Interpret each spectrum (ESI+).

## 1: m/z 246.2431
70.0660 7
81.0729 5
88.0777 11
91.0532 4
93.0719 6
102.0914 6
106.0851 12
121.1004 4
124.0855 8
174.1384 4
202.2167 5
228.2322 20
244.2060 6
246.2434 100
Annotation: Composition C14H32NO2+; not identified further. (p = 1.00). Observed at 4.6 min.
Annotated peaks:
- 70.0660 C4H8N+
- 88.0777 C4H10NO+
- 93.0719 C7H9+
- 102.0914 C5H12NO+
- 121.1004 C9H13+
- 202.2167 C12H28NO+
- 228.2322 C14H30NO+
- 246.2434 precursor
Possible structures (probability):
- 0.45 2-[decyl(2-hydroxyethyl)amino]ethanol, CCCCCCCCCCN(CCO)CCO as [M+H]+
- 0.07 Myristic acid, CCCCCCCCCCCCCC(=O)O as [M+NH4]+
- 0.48 none of these

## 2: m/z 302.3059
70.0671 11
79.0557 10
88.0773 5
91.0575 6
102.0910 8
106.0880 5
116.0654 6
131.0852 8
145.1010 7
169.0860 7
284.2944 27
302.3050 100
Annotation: Composition C18H40NO2+; not identified further. Class: Fatty Acyls. (p = 1.00). Observed at 5.9 min.
Annotated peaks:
- 79.0557 C6H7+
- 284.2944 C18H38NO+
- 302.3050 precursor

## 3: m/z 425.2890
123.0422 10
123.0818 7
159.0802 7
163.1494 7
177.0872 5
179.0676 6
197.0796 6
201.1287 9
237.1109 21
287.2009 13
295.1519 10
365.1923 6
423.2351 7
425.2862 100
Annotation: Not annotated. Observed at 8.0 min.

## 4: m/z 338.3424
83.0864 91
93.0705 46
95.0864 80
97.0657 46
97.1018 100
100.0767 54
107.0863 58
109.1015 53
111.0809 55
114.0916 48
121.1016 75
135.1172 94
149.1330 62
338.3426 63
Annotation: Composition C22H44NO+; not identified further. Class: Fatty Acyls. (p = 1.00). Observed at 9.1 min.
Annotated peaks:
- 83.0864 C6H11+
- 93.0705 C7H9+
- 95.0864 C7H11+
- 97.0657 C6H9O+
- 97.1018 C7H13+
- 100.0767 C5H10NO+
- 107.0863 C8H11+
- 109.1015 C8H13+
- 111.0809 C7H11O+
- 114.0916 C6H12NO+
- 121.1016 C9H13+
- 135.1172 C10H15+
- 149.1330 C11H17+
- 338.3426 precursor

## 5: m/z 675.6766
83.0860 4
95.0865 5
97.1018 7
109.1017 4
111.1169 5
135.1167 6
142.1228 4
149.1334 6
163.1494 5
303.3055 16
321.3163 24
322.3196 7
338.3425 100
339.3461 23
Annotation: Composition C44H87N2O2+; not identified further. Class: Fatty Acyls. (p = 0.99). Observed at 9.1 min.
Annotated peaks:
- 83.0860 C6H11+
- 95.0865 C7H11+
- 97.1018 C7H13+
- 109.1017 C8H13+
- 111.1169 C8H15+
- 135.1167 C10H15+
- 149.1334 C11H17+
- 163.1494 C12H19+
- 303.3055 C22H39+
- 321.3163 C22H41O+
- 338.3425 C22H44NO+

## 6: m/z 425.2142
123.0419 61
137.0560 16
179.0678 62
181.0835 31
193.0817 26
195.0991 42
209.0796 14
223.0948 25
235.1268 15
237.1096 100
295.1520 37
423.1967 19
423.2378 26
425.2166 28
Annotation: Likely formula C20H34O8 ([M+Na]+, ion C20H34NaO8+). (p = 0.91). Observed at 10.9 min.
Annotated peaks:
- 123.0419 C5H8NaO2+
- 179.0678 C8H12NaO3+
- 181.0835 C8H14NaO3+
- 195.0991 C9H16NaO3+
- 209.0796 C9H14NaO4+
- 223.0948 C10H16NaO4+
- 237.1096 C11H18NaO4+
- 295.1520 C14H24NaO5+
- 425.2166 precursor

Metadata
Organism: Ceratotherium simum simum
MS platform: maXis
Preparation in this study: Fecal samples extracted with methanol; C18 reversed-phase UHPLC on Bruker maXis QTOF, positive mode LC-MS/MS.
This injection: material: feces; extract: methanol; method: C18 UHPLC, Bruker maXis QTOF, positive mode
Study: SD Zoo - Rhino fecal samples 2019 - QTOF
Keywords: rhino, transition, fecal metabolome
